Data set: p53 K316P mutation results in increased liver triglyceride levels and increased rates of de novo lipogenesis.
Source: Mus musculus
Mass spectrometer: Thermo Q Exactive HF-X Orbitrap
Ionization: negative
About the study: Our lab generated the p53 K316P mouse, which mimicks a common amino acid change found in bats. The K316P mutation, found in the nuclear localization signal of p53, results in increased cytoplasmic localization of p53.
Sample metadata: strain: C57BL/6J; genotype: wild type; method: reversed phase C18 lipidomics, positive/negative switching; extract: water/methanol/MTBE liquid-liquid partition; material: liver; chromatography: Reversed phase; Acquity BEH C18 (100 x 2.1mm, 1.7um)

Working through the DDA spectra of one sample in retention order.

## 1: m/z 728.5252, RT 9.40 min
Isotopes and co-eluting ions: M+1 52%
60.9955 49
78.9578 36
168.0427 40
224.0701 22
241.2173 429 C15H29O2-
265.2170 31
279.2335 999 C18H31O2-
541.3062 24
667.9235 27
Interpretation: Likely formula C40H76NO8P ([M-H]-, ion C40H75NO8P-). Class: Glycerophospholipids.
Ranked candidates for C40H76NO8P [M-H]-: PE-NMe2(15:0/18:2(9Z,12Z)), CCCCCC=CCC=CCCCCCCCC(=O)OC(COC(=O)CCCCCCCCCCCCCC)COP(=O)(O)OCCN(C)C: 0.18 | PE-NMe2(18:2(9Z,12Z)/15:0), CCCCCC=CCC=CCCCCCCCC(=O)OCC(COP(=O)(O)OCCN(C)C)OC(=O)CCCCCCCCCCCCCC: 0.15 | not listed: 0.67

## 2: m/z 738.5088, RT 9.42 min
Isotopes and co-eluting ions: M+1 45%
60.9974 62
140.0107 36
169.1574 25
196.0361 30
279.2330 999 C18H31O2-
302.1934 53 C22H24N-
643.0917 28
Interpretation: [M-H]- of PE 36:4, C41H74NO8P.

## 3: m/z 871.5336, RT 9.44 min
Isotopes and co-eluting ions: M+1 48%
60.9944 102
60.9975 167
78.9580 430
96.9682 91
152.9949 287
175.9590 95
223.0014 142 C6H8O7P-
241.0124 613 C6H10O8P-
269.2492 999 C17H33O2-
303.2332 538 C20H31O2-
405.2413 165 C20H38O6P-
438.7264 84
635.5421 96
871.5303 281 precursor
Interpretation: Lipid: PI 17:0_20:4 (C46H81O13P, [M-H]-).

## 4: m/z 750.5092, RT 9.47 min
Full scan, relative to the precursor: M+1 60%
59.0127 66
60.9944 84
65.0626 38
78.9580 119
140.0110 113
196.0371 72
219.2324 43
238.1994 37
259.2432 81 C19H31-
267.2332 769 C17H31O2-
302.2344 67 C16H32NO4-
303.2330 999 C20H31O2-
435.3305 40 C30H43O2-
464.2839 57
522.7029 51
580.0561 41
Interpretation: Fragments are those of a phosphatidylethanolamine. Mass fits PE 17:1_20:4, C42H74NO8P, as [M-H]-. Double-bond positions are not determined.

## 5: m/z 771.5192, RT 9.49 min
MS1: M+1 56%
60.9976 82
78.9579 61
86.0776 36
152.9948 134
171.0052 47
255.2334 455 C16H31O2-
279.2319 180
281.2494 88 C18H33O2-
305.2487 999 C20H33O2-
474.1064 42
488.2914 42
491.6622 50
771.5251 57 precursor
Interpretation: Likely formula C42H77O10P ([M-H]-, ion C42H76O10P-). Class: Glycerophospholipids.

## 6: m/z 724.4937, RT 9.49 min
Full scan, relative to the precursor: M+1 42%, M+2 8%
60.9989 161
78.9576 92
91.0260 53
140.0112 88
241.2172 747 C15H29O2-
255.2337 80 C16H31O2-
259.2427 122
271.8573 54
302.1890 111 C15H29NO3P-
303.2328 999 C20H31O2-
438.2619 81
693.8242 57
719.7001 56
Interpretation: Lipid: PE 15:0_20:4 (C40H72NO8P, [M-H]-). Double-bond positions are not determined.

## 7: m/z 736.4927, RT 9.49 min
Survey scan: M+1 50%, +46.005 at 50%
52.9706 109
139.9716 109
140.0106 140
150.9083 115
155.0695 126
196.0375 205 C9H8O5-•
253.2175 258 C16H29O2-
255.2324 999
255.9036 113
257.2273 218 C19H29-
301.2166 903
303.2330 361 C20H31O2-
710.3416 127
Interpretation: phosphatidylethanolamine; PE 16:0_20:5; C41H72NO8P; [M-H]-. Double-bond positions are not determined.

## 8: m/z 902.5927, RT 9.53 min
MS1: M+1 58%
78.9575 166
142.8710 98
160.0697 117
235.2126 95
283.2426 308
302.2469 140
307.2651 999 C20H35O2-
327.2318 531 C15H36O5P-
Interpretation: Likely formula C50H84NO8P ([M+HCOO]-, ion C51H85NO10P-). Class: Glycerophospholipids.

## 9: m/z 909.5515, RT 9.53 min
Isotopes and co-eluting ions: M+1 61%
74.8909 88
78.9580 552
96.9686 129
152.9955 369 C3H6O5P-
176.1679 95
184.8065 91
223.0024 152 C6H8O7P-
241.0117 843 C6H10O8P-
283.2658 999 C18H35O2-
291.0203 98
302.2339 147
327.2362 109
419.2573 117 C21H40O6P-
515.4536 96
696.4222 90
702.7456 88
760.0998 90
909.5560 277 precursor
Interpretation: [M-H]- of PI 18:0_22:6, C49H83O13P (rule-based lipid annotation). Double-bond positions are not determined.

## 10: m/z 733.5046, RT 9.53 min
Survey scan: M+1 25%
60.9963 92
71.8767 55
73.0513 57
78.9579 99
152.9948 157
241.2162 441
255.2315 168
267.2335 367 C17H31O2-
281.2484 999 C18H33O2-
411.1490 61
541.1711 58
699.6315 74
Interpretation: [M-H]- of PG 33:1, C39H75O10P; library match, given at the level the spectrum supports. Belongs to phosphatidylglycerol (or its isomer BMP).

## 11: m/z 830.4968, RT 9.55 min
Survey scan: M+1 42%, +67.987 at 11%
60.9967 103
78.9579 133
140.0111 128 C6H4O4-•
150.1335 81
196.0388 97
229.1966 121 C17H25-
255.2333 999 C16H31O2-
283.2431 262
327.2331 610
623.1984 85
703.1503 103
703.8602 77
Interpretation: [M-H+HCOONa]- of PE 38:6, C43H74NO8P. This ion alone may not settle the call.

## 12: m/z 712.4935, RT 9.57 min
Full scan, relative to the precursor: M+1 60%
61.0025 70
61.0057 89
92.9057 53
108.0515 61
255.2333 500 C16H31O2-
277.2172 999 C18H29O2-
432.5300 69
466.9684 53
710.5696 58
Interpretation: Likely formula C39H72NO8P ([M-H]-, ion C39H71NO8P-). Class: Glycerophospholipids.

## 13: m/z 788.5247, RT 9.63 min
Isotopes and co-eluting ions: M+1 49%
60.9951 113
60.9980 129
140.0110 157
251.2860 94
281.2490 999 C18H33O2-
283.2433 406 C21H31-
294.8324 95
302.2366 233
313.2495 93
327.2325 416 C15H36O5P-
433.1809 114
606.7635 95
Interpretation: Lipid: PE 18:1_22:6 (C45H76NO8P, [M-H]-).

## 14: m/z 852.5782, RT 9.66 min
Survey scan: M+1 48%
60.9986 177
62.8851 76
78.9582 122
85.9722 78
86.0287 77
108.1299 78
255.2333 269 C16H31O2-
270.2191 93
281.2491 510 C18H33O2-
302.1875 189
303.2331 999 C20H31O2-
329.2485 367 C22H33O2-
759.4964 88
Interpretation: Likely formula C46H82NO8P ([M+HCOO]-, ion C47H83NO10P-). Class: Glycerophospholipids.

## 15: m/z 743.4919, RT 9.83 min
54.0011 19
60.9981 42
78.9581 100
163.0536 18
168.0428 57
224.0693 44
255.2334 461 C16H31O2-
256.2367 270
279.2335 999 C18H31O2-
280.2367 726
280.2720 25
321.6871 19
338.3988 23
391.7513 18
Interpretation: The ion is C40H72O10P-.

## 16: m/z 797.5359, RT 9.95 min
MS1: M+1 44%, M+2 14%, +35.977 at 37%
60.9993 210
93.0693 112
96.0874 100
131.9423 97
135.1038 98 C6H15O3-
152.9951 222
259.2425 151
283.2645 739 C18H35O2-
303.2326 999 C20H31O2-
312.7267 99
Interpretation: Head-group and chain ions give phosphatidylglycerol (or its isomer BMP): PG 18:0_20:4, C44H79O10P, [M-H]-. Double-bond positions are not determined.

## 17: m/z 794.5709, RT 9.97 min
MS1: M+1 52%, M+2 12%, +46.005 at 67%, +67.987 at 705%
60.9985 131
78.9581 110
168.0427 163 C8H8O4-•
224.0708 68 C7H15NO5P-
255.2338 89 C16H31O2-
279.2329 999 C18H31O2-
281.2497 385 C18H33O2-
305.2484 649 C20H33O2-
307.2633 350
330.2502 69
Interpretation: [M-H]- of PE 40:4, C45H82NO8P.

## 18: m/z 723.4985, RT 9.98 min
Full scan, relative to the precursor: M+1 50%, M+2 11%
61.0071 45
76.9417 20
78.9579 304
96.9688 39
152.9949 530
238.1801 25
283.2642 999 C18H35O2-
303.2319 158
419.2606 108
437.2682 54 C21H42O7P-
464.3638 24
491.2684 26
712.1609 32
Interpretation: phosphatidic acid; PA 18:0_20:4; C41H73O8P; [M-H]-.

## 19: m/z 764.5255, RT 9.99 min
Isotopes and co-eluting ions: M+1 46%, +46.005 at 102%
60.9980 250
183.1713 142
189.2330 133
196.0374 136
281.2499 853 C18H33O2-
303.2341 999 C20H31O2-
465.7050 142
742.6879 134
Interpretation: Lipid: PE 18:1_20:4 (C43H76NO8P, [M-H]-). Double-bond positions are not determined.

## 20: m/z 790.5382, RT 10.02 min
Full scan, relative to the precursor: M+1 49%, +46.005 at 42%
60.9975 319
70.9667 128
262.7058 151
267.2330 212 C17H31O2-
281.2481 389
303.2339 999 C20H31O2-
307.2651 739 C20H35O2-
388.8174 144
444.2533 141 C22H39NO6P-
Interpretation: Likely formula C45H78NO8P ([M-H]-, ion C45H77NO8P-). Class: Glycerophospholipids.

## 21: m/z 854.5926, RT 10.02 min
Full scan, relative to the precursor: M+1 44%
61.0032 116
279.2341 88 C18H31O2-
281.2489 517 C18H33O2-
305.2490 999 C20H33O2-
307.2636 99
437.2601 80
709.7761 180
Interpretation: Likely formula C46H84NO8P ([M+HCOO]-, ion C47H85NO10P-).

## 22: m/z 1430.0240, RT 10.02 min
140.0110 41
196.0387 27
255.2026 21
255.2329 372 C16H31O2-
279.2331 999 C18H31O2-
302.2354 32
337.2350 11
348.1078 11
452.2784 31
592.2878 12
714.5110 87
Interpretation: [2M-H]- of PE 34:2, C39H74NO8P. This ion alone may not settle the call.

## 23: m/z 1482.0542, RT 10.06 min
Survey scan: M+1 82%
140.0111 41
196.0382 30
215.1246 96
255.2330 53 C16H31O2-
266.7270 12
279.2330 999 C18H31O2-
280.2364 56
281.2485 365 C18H33O2-
282.2509 20
302.2356 19
303.2336 39
304.2354 23
372.0182 12
478.2914 26
740.5259 89
765.5275 13
Interpretation: [2M-H]- of PE 36:3, C41H76NO8P. This ion alone may not settle the call.

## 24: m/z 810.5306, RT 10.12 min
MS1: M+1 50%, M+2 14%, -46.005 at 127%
60.9990 150
78.9579 356
152.9950 561
283.2643 999 C18H35O2-
303.2328 128 C20H31O2-
419.2532 190
437.2707 93
703.6000 74
Interpretation: The ion is C44H77NO10P-. Class: Glycerophospholipids.

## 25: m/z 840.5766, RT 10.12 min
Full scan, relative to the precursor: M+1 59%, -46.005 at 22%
61.0009 262
93.1001 109
269.2491 529 C17H33O2-
303.2334 999 C20H31O2-
716.2420 149
748.3966 119
Interpretation: The ion is C46H83NO10P-. Class: Glycerophospholipids.

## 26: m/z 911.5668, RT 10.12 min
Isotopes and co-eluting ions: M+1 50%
78.9579 406
96.9687 131
107.8626 92
152.9949 220
223.0006 143
241.0115 483
251.2973 86
283.2639 999
297.0383 110 C9H14O9P-
302.1934 198
329.2489 223 C22H33O2-
419.2566 119 C21H40O6P-
635.4073 92
703.9836 80
763.1367 94
878.0580 107
911.5587 289 precursor
Interpretation: PI 18:0_22:5, C49H85O13P, [M-H]-; phosphatidylinositol by its class-specific fragments. Double-bond positions are not determined.

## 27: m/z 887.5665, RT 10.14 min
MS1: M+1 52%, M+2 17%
78.9579 468
96.9684 120
152.9943 285
241.0117 708 C6H10O8P-
283.2651 999 C18H35O2-
305.2487 779 C20H33O2-
351.7557 108
418.6508 92
419.2543 136
887.5610 242 precursor
Interpretation: Lipid: PI 18:0_20:3 (C47H85O13P, [M-H]-). Double-bond positions are not determined.

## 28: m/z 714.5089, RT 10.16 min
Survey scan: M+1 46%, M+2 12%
60.9235 28
60.9982 36
61.0014 70
78.9575 48
87.0511 34
255.2332 337 C16H31O2-
279.1991 64
279.2328 999 C18H31O2-
542.9587 37
605.9844 39
692.3514 34
Interpretation: Likely formula C39H74NO8P ([M-H]-, ion C39H73NO8P-). Class: Glycerophospholipids.

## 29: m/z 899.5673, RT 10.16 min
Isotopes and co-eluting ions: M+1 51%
78.9581 396
152.9951 222
223.0010 111
241.0112 695
288.8294 107
297.2798 999 C19H37O2-
303.2336 502 C20H31O2-
433.2729 134 C22H42O6P-
703.4412 141 C33H68O13P-
899.5632 251 precursor
Interpretation: phosphatidylinositol; PI 19:0_20:4; C48H85O13P; [M-H]-. Double-bond positions are not determined.
